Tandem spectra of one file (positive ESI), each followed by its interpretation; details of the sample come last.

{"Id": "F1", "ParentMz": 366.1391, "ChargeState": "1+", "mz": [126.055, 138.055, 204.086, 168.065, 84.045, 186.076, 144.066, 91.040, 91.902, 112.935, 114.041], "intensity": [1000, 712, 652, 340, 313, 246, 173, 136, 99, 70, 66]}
Composition C14H24NO10+; not identified further. Class: Organooxygen compounds. (p = 1.00). Retention 0.2 min.
Peak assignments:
  84.045 C4H6NO+
  91.040 C3H7O3+
  126.055 C6H8NO2+
  138.055 C7H8NO2+
  144.066 C6H10NO3+
  168.065 C8H10NO3+
  186.076 C8H12NO4+
  204.086 C8H14NO5+

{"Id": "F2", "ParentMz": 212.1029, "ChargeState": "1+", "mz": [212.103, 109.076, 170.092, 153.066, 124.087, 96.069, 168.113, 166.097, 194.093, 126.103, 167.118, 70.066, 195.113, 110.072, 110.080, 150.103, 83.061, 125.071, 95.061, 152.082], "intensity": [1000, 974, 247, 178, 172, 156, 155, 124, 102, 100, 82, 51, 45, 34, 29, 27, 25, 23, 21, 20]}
Formula C9H13N3O3, ion [M+H]+. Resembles N-Acetyl-3-methylhistidine (CC(=O)NC(Cc1cncn1C)C(=O)O) but not peak for peak; possibly an isomer. Compound class: Organic acids and derivatives / Carboxylic acids and derivatives. Retention 0.3 min.
Peak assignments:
  83.061 C4H7N2+
  95.061 C5H7N2+
  109.076 C6H9N2+
  124.087 C6H10N3+
  125.071 C6H9N2O+
  126.103 C6H12N3+
  150.103 C8H12N3+
  152.082 C7H10N3O+
  153.066 C7H9N2O2+
  166.097 C8H12N3O+
  168.113 C8H14N3O+
  170.092 C7H12N3O2+
  194.093 C9H12N3O2+
  212.103 C9H14N3O3+ precursor

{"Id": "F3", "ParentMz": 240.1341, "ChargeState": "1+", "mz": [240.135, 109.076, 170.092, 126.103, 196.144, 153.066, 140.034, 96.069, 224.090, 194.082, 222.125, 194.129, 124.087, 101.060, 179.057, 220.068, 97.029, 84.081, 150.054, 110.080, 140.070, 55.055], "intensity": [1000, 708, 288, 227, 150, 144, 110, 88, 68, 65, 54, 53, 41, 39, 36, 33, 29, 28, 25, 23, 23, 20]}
Ion C11H18N3O3+, likely [M+H]+ of C11H17N3O3; structure open. Class: Carboxylic acids and derivatives. (p = 0.99). Retention 0.4 min.
Ranked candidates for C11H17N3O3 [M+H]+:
  CCCC(=O)NC(Cc1cncn1C)C(=O)O (in silico) 0.21
  something else 0.79
Peak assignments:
  97.029 C5H5O2+
  101.060 C5H9O2+
  109.076 C6H9N2+
  124.087 C6H10N3+
  126.103 C6H12N3+
  140.034 C6H6NO3+
  153.066 C7H9N2O2+
  170.092 C7H12N3O2+
  194.082 C10H12NO3+
  194.129 C10H16N3O+
  196.144 C10H18N3O+
  222.125 C11H16N3O2+
  240.135 C11H18N3O3+ precursor

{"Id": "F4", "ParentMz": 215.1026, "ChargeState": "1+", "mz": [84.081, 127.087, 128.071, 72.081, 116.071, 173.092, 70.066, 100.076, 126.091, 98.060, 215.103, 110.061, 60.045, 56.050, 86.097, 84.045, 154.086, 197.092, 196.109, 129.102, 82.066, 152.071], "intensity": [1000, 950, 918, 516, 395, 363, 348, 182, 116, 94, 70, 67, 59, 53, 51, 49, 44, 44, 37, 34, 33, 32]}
Composition C9H15N2O4+; not identified further. Class: Carboxylic acids and derivatives. (p = 0.99). Retention 0.4 min.
Peak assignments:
  56.050 C3H6N+
  60.045 C2H6NO+
  70.066 C4H8N+
  72.081 C4H10N+
  84.045 C4H6NO+
  84.081 C5H10N+
  86.097 C5H12N+
  98.060 C5H8NO+
  100.076 C5H10NO+
  110.061 C6H8NO+
  116.071 C5H10NO2+
  126.091 C7H12NO+
  127.087 C6H11N2O+
  128.071 C6H10NO2+
  154.086 C8H12NO2+
  173.092 C7H13N2O3+
  197.092 C9H13N2O3+
  215.103 C9H15N2O4+ precursor

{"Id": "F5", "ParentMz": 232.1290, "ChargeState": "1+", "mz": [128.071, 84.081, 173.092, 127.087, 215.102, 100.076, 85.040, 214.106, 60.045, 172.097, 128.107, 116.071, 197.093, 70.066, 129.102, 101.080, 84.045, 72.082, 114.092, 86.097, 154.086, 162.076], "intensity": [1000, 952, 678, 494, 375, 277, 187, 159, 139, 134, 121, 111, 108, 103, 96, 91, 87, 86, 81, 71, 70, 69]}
Ion C9H18N3O4+, likely [M+H]+ of C9H17N3O4; structure open. Class: Carboxylic acids and derivatives. (p = 0.83). Retention 0.4 min.
Ranked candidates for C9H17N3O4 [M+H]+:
  N-acetylhomocitrulline, CC(=O)NC(CCCCNC(N)=O)C(=O)O 0.44
  CC(=O)NC(=O)NCCCCC(N)C(=O)O (in silico) 0.03
  something else 0.53
Peak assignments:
  60.045 C2H6NO+
  70.066 C4H8N+
  72.082 C4H10N+
  84.045 C4H6NO+
  84.081 C5H10N+
  85.040 C3H5N2O+
  86.097 C5H12N+
  100.076 C5H10NO+
  114.092 C6H12NO+
  116.071 C5H10NO2+
  127.087 C6H11N2O+
  128.071 C6H10NO2+
  128.107 C7H14NO+
  129.102 C6H13N2O+
  154.086 C8H12NO2+
  162.076 C6H12NO4+
  172.097 C8H14NO3+
  173.092 C7H13N2O3+
  197.093 C9H13N2O3+
  215.102 C9H15N2O4+

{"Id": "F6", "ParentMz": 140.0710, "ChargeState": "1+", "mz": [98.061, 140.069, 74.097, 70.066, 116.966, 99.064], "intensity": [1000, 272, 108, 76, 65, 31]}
Composition C7H10NO2+; not identified further. (p = 0.96). Retention 0.5 min.
Ranked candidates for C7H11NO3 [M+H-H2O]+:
  2-oxo-1-pyrrolidinepropionate, O=C(O)CCN1CCCC1=O 0.44
  something else 0.56
Peak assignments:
  70.066 C4H8N+
  98.061 C5H8NO+
  140.069 C7H10NO2+ precursor

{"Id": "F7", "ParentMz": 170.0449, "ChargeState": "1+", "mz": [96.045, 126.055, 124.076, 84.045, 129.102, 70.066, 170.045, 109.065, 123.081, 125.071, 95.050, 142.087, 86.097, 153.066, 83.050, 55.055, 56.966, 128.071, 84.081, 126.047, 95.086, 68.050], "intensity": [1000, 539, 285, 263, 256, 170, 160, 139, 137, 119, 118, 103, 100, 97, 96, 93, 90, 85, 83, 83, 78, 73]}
Composition C7H8NO4+; not identified further. (p = 1.00). Retention 0.6 min.
Peak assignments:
  55.055 C4H7+
  68.050 C4H6N+
  70.066 C4H8N+
  83.050 C5H7O+
  84.045 C4H6NO+
  95.050 C6H7O+
  96.045 C5H6NO+
  126.055 C6H8NO2+
  170.045 C7H8NO4+ precursor

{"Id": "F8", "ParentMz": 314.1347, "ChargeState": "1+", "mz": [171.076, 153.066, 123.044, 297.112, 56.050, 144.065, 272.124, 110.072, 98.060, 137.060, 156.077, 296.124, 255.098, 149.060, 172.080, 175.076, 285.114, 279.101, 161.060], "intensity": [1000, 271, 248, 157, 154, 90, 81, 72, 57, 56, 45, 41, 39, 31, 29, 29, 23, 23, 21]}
Level 4: C13H19N3O6 | [M+H]+. Retention 0.7 min.
Peak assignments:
  56.050 C3H6N+
  98.060 C5H8NO+
  110.072 C5H8N3+
  123.044 C7H7O2+
  137.060 C8H9O2+
  144.065 C6H10NO3+
  153.066 C7H9N2O2+
  156.077 C6H10N3O2+
  171.076 C7H11N2O3+
  272.124 C11H18N3O5+
  296.124 C13H18N3O5+

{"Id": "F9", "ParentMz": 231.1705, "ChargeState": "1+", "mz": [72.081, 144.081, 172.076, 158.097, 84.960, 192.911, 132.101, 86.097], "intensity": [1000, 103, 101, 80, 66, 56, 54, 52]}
Ion C11H23N2O3+, likely [M+H]+ of C11H22N2O3; structure open. Class: Carboxylic acids and derivatives. (p = 0.96). Retention 1.2 min.
Ranked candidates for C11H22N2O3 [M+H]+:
  Valylleucine, CC(C)CC(NC(=O)C(N)C(C)C)C(=O)O 0.08
  ValylIsoleucine, CCC(C)C(NC(=O)C(N)C(C)C)C(=O)O 0.05
  something else 0.87
Peak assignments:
  72.081 C4H10N+
  86.097 C5H12N+
  132.101 C6H14NO2+

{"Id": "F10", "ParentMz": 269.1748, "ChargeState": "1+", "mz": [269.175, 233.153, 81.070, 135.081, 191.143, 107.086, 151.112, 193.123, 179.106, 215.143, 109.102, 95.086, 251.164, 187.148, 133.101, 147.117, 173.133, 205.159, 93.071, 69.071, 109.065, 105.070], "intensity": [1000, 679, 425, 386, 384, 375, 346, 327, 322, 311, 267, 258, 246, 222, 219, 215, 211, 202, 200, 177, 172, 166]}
Ion C15H25O4+, likely [M+H]+ of C15H24O4; structure open. (p = 0.88). Retention 2.3 min.
Ranked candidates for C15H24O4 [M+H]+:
  Deoxydihydro-artemisinin, CC1CCC2C(C)C(O)OC3OC4(C)CCC1C32O4 0.10
  CC1CCC2C(C)COC3OC4(C)CCC1C32OO4 0.03
  something else 0.87
Peak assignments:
  69.071 C5H9+
  81.070 C6H9+
  93.071 C7H9+
  95.086 C7H11+
  105.070 C8H9+
  107.086 C8H11+
  109.065 C7H9O+
  109.102 C8H13+
  133.101 C10H13+
  135.081 C9H11O+
  147.117 C11H15+
  151.112 C10H15O+
  173.133 C13H17+
  179.106 C11H15O2+
  187.148 C14H19+
  191.143 C13H19O+
  193.123 C12H17O2+
  205.159 C14H21O+
  215.143 C15H19O+
  233.153 C15H21O2+
  251.164 C15H23O3+
  269.175 C15H25O4+ precursor

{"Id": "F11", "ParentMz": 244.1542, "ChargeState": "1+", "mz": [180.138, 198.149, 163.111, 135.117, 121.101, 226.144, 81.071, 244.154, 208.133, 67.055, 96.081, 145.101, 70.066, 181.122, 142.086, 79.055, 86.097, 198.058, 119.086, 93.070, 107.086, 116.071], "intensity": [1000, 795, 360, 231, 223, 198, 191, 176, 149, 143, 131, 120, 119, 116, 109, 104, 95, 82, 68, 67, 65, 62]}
Composition C12H22NO4+; not identified further. Class: Carboxylic acids and derivatives. (p = 1.00). Retention 2.6 min.
Peak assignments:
  67.055 C5H7+
  70.066 C4H8N+
  79.055 C6H7+
  81.071 C6H9+
  86.097 C5H12N+
  93.070 C7H9+
  96.081 C6H10N+
  107.086 C8H11+
  116.071 C5H10NO2+
  119.086 C9H11+
  121.101 C9H13+
  135.117 C10H15+
  142.086 C7H12NO2+
  145.101 C11H13+
  163.111 C11H15O+
  180.138 C11H18NO+
  181.122 C11H17O2+
  198.149 C11H20NO2+
  208.133 C12H18NO2+
  226.144 C12H20NO3+
  244.154 C12H22NO4+ precursor

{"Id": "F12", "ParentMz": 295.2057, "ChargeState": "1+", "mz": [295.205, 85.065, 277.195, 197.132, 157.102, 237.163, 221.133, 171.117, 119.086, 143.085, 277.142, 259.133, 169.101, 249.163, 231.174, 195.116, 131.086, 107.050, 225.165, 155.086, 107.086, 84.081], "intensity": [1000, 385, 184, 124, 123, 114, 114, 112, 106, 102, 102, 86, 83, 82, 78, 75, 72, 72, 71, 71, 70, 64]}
The ion is best explained as C21H27O+. Retention 2.7 min.
Peak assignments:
  85.065 C5H9O+
  107.050 C7H7O+
  107.086 C8H11+
  119.086 C9H11+
  131.086 C10H11+
  143.085 C11H11+
  155.086 C12H11+
  157.102 C12H13+
  169.101 C13H13+
  171.117 C13H15+
  195.116 C15H15+
  197.132 C15H17+
  221.133 C17H17+
  225.165 C17H21+
  231.174 C16H23O+
  249.163 C19H21+
  277.195 C21H25+
  295.205 C21H27O+ precursor

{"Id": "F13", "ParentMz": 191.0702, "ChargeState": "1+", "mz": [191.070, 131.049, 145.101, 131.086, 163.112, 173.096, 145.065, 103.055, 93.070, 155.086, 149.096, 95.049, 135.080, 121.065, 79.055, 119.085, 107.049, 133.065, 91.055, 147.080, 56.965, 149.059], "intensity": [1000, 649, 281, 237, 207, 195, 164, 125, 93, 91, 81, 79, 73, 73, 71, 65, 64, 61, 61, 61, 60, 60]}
Composition C11H11O3+; not identified further. (p = 1.00). Retention 2.8 min.
Ranked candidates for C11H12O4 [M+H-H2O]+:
  5-(3,4-Dihydroxybenzyl)-4,5-dihydrofuran-2(3H)-one, O=C1CCC(Cc2ccc(O)c(O)c2)O1 0.22
  3-phenylpentanedioic acid, O=C(O)CC(CC(=O)O)c1ccccc1 0.05
  something else 0.73
Peak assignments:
  79.055 C6H7+
  91.055 C7H7+
  93.070 C7H9+
  95.049 C6H7O+
  103.055 C8H7+
  107.049 C7H7O+
  119.085 C9H11+
  121.065 C8H9O+
  131.049 C9H7O+
  133.065 C9H9O+
  135.080 C9H11O+
  145.065 C10H9O+
  147.080 C10H11O+
  149.059 C9H9O2+
  191.070 C11H11O3+ precursor

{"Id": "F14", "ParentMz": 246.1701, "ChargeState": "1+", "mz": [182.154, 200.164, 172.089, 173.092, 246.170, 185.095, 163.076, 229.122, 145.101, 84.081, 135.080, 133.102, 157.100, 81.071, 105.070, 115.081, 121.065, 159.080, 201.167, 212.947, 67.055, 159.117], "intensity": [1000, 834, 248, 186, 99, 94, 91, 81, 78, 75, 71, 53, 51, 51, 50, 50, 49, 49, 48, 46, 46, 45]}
Composition C12H24NO4+; not identified further. Class: Carboxylic acids and derivatives. (p = 1.00). Retention 2.8 min.
Peak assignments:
  67.055 C5H7+
  81.071 C6H9+
  84.081 C5H10N+
  105.070 C8H9+
  121.065 C8H9O+
  133.102 C10H13+
  135.080 C9H11O+
  145.101 C11H13+
  182.154 C11H20NO+
  200.164 C11H22NO2+
  246.170 C12H24NO4+ precursor

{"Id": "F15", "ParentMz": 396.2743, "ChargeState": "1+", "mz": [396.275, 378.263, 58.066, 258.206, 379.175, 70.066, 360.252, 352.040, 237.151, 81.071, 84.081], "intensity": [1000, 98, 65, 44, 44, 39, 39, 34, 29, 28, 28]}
Composition C22H38NO5+; not identified further. (p = 0.97). Retention 2.9 min.
Peak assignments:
  58.066 C3H8N+
  70.066 C4H8N+
  81.071 C6H9+
  84.081 C5H10N+
  258.206 C14H28NO3+
  378.263 C22H36NO4+
  396.275 C22H38NO5+ precursor

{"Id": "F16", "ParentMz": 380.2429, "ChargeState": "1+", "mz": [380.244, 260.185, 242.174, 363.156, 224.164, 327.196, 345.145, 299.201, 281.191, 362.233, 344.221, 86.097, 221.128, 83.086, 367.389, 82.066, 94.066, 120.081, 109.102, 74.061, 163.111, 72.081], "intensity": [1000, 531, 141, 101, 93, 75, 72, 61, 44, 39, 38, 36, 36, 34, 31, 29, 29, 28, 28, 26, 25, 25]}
Ion formula probably C21H34NO5+. (p = 0.81). Retention 2.9 min.
Peak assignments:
  72.081 C4H10N+
  74.061 C3H8NO+
  82.066 C5H8N+
  83.086 C6H11+
  86.097 C5H12N+
  94.066 C6H8N+
  109.102 C8H13+
  120.081 C8H10N+
  163.111 C11H15O+
  224.164 C13H22NO2+
  260.185 C13H26NO4+
  281.191 C20H25O+
  299.201 C20H27O2+
  327.196 C21H27O3+
  362.233 C21H32NO4+
  380.244 C21H34NO5+ precursor

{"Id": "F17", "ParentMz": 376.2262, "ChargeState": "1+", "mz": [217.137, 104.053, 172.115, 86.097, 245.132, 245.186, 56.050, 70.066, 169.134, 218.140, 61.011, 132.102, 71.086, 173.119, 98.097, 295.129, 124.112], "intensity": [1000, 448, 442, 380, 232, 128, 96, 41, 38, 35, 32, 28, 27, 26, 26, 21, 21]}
Ion C17H34N3O4S+, likely [M+H]+ of C17H33N3O4S; structure open. Class: Carboxylic acids and derivatives. (p = 0.99). Retention 3.1 min.
Peak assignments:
  56.050 C3H6N+
  70.066 C4H8N+
  86.097 C5H12N+
  104.053 C4H10NS+
  172.115 C9H18NS+
  217.137 C10H21N2OS+
  245.132 C11H21N2O2S+
  245.186 C12H25N2O3+

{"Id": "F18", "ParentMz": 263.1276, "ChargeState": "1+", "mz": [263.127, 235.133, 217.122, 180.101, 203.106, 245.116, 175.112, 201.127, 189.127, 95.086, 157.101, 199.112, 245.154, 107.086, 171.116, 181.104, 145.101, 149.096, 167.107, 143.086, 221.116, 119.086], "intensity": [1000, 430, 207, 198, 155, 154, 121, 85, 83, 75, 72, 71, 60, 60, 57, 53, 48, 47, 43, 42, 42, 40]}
Ion C15H19O4+, likely [M+H]+ of C15H18O4; structure open. (p = 0.91). Retention 3.1 min.
Ranked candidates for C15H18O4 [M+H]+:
  CC1=C2CCC(C)C34OC(=O)CC3C4(C)C2OC1=O 0.10
  CC1=C2C(=O)CC(C)C3CCC(=O)C3(C)C2OC1=O 0.03
  something else 0.87
Peak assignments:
  95.086 C7H11+
  107.086 C8H11+
  119.086 C9H11+
  143.086 C11H11+
  145.101 C11H13+
  149.096 C10H13O+
  157.101 C12H13+
  167.107 C10H15O2+
  171.116 C13H15+
  175.112 C12H15O+
  189.127 C13H17O+
  199.112 C14H15O+
  201.127 C14H17O+
  203.106 C13H15O2+
  217.122 C14H17O2+
  235.133 C14H19O3+
  263.127 C15H19O4+ precursor

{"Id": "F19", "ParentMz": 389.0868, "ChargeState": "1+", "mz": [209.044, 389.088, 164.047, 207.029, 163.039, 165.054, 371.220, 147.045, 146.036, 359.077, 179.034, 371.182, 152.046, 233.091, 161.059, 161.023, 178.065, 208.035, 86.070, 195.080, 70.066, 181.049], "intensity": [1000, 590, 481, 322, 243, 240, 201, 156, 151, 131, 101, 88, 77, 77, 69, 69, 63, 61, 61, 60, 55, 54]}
Ion C19H17O9+, likely [M+H]+ of C19H16O9; structure open. Class: Coumarinolignans. (p = 0.96). Retention 3.2 min.
Ranked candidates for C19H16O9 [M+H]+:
  COc1cc2ccc(=O)oc2c2c1OC(CO)C(c1cc(O)c(O)c(O)c1)O2 (in silico) 0.09
  COc1cc2ccc(=O)oc2c2c1OC(c1cc(O)c(O)c(O)c1)C(CO)O2 (in silico) 0.06
  something else 0.85
Peak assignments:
  146.036 C9H6O2+•
  147.045 C9H7O2+
  161.023 C9H5O3+
  161.059 C10H9O2+
  163.039 C9H7O3+
  164.047 C9H8O3+•
  165.054 C9H9O3+
  179.034 C9H7O4+
  195.080 C14H11O+
  207.029 C10H7O5+
  209.044 C10H9O5+
  359.077 C18H15O8+
  389.088 C19H17O9+ precursor

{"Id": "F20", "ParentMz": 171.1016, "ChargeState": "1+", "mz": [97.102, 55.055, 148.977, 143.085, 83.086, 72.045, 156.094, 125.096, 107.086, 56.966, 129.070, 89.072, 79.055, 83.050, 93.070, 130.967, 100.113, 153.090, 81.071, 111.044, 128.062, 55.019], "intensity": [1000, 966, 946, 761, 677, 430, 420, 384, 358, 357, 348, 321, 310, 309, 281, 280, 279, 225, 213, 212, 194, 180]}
Composition C9H15O3+; not identified further. Class: Lactones. (p = 1.00). Retention 3.2 min.
Peak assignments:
  55.019 C3H3O+
  55.055 C4H7+
  79.055 C6H7+
  81.071 C6H9+
  83.050 C5H7O+
  83.086 C6H11+
  93.070 C7H9+
  97.102 C7H13+
  107.086 C8H11+
  111.044 C6H7O2+
  125.096 C8H13O+
  153.090 C9H13O2+

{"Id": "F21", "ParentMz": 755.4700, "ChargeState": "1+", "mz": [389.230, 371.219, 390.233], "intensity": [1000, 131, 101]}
Composition C42H68NaO10+; not identified further. Class: Fatty Acyls. (p = 0.95). Retention 3.3 min.
Peak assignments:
  371.219 C21H32NaO4+
  389.230 C21H34NaO5+

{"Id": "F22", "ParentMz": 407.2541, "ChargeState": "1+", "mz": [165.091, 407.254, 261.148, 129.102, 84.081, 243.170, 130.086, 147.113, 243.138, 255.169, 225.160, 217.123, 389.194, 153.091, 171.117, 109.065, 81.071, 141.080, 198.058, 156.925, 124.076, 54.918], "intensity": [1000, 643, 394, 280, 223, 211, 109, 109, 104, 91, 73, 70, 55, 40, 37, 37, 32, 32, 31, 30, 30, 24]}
Ion C22H35N2O5+, likely [M+H]+ of C22H34N2O5; structure open. (p = 0.97). Retention 3.3 min.
Ranked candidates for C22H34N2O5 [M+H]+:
  Cc1c(C)c2c(c(C)c1O)CCC(C)(CCC(=O)NC(CCCCN)C(=O)O)O2 (in silico) 0.17
  Cc1c(C)c2c(c(C)c1O)CCC(C)(CCC(=O)NCCCCC(N)C(=O)O)O2 (in silico) 0.05
  something else 0.78
Peak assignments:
  84.081 C5H10N+
  129.102 C6H13N2O+
  130.086 C6H12NO2+
  147.113 C6H15N2O2+
  153.091 C9H13O2+
  165.091 C10H13O2+
  217.123 C14H17O2+
  225.160 C12H21N2O2+
  243.138 C16H19O2+
  243.170 C12H23N2O3+
  261.148 C16H21O3+
  407.254 C22H35N2O5+ precursor

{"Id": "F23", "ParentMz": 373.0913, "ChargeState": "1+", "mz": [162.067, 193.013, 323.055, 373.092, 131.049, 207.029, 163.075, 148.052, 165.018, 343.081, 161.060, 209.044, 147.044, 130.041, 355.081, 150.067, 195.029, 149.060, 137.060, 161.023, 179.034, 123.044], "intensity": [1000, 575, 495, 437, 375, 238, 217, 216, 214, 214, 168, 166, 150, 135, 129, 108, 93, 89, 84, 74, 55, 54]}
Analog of Cleomiscosin A (COc1cc(C2Oc3c(OC)cc4ccc(=O)oc4c3OC2CO)ccc1O); mass difference -14.0157, -CH2. So [M+H]+ of C19H16O8. Reads as one CH2 fewer (demethylated form or lower homolog). The formula is firmer than the structure. Retention 3.4 min.
Peak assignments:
  123.044 C7H7O2+
  130.041 C9H6O+•
  131.049 C9H7O+
  137.060 C8H9O2+
  147.044 C9H7O2+
  148.052 C9H8O2+•
  149.060 C9H9O2+
  150.067 C9H10O2+•
  161.023 C9H5O3+
  161.060 C10H9O2+
  162.067 C10H10O2+•
  163.075 C10H11O2+
  165.018 C8H5O4+
  179.034 C9H7O4+
  193.013 C9H5O5+
  195.029 C9H7O5+
  207.029 C10H7O5+
  209.044 C10H9O5+
  323.055 C18H11O6+
  343.081 C18H15O7+
  355.081 C19H15O7+
  373.092 C19H17O8+ precursor

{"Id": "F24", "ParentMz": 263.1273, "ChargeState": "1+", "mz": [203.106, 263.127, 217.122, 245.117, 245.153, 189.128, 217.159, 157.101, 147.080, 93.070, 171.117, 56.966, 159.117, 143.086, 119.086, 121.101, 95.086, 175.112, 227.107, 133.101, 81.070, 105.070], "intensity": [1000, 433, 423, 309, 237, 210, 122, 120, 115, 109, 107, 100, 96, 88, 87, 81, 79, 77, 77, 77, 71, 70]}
Composition C15H19O4+; not identified further. (p = 1.00). Retention 3.6 min.
Peak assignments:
  81.070 C6H9+
  93.070 C7H9+
  95.086 C7H11+
  105.070 C8H9+
  119.086 C9H11+
  121.101 C9H13+
  133.101 C10H13+
  143.086 C11H11+
  147.080 C10H11O+
  157.101 C12H13+
  159.117 C12H15+
  171.117 C13H15+
  175.112 C12H15O+
  189.128 C13H17O+
  203.106 C13H15O2+
  217.122 C14H17O2+
  227.107 C15H15O2+
  245.117 C15H17O3+
  263.127 C15H19O4+ precursor

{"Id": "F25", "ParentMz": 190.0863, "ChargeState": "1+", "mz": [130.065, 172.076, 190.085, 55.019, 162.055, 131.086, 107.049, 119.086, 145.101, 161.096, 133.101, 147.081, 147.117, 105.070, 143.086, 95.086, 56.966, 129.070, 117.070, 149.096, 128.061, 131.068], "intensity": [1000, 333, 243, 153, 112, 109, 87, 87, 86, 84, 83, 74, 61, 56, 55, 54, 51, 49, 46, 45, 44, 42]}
Composition C11H12NO2+; not identified further. (p = 1.00). Retention 3.7 min.
Peak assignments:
  55.019 C3H3O+
  105.070 C8H9+
  107.049 C7H7O+
  117.070 C9H9+
  119.086 C9H11+
  129.070 C10H9+
  130.065 C9H8N+
  131.086 C10H11+
  147.081 C10H11O+
  162.055 C9H8NO2+
  172.076 C11H10NO+
  190.085 C11H12NO2+ precursor

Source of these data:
Organism: Rattus norvegicus
Acquired on: Q Exactive
Sample metadata: method: C18 reverse phase, positive mode, Q Exactive; time: time point 2; latitude and longitude as deposited: 42.06 N, 87.67 W; extract: methanol-water methanol-water (1:1); treatment: prebiotic diet (GOS and polydextrose); strain: Sprague Dawley; material: feces
Study: ONR Primary - Stool and Plasma
Keywords: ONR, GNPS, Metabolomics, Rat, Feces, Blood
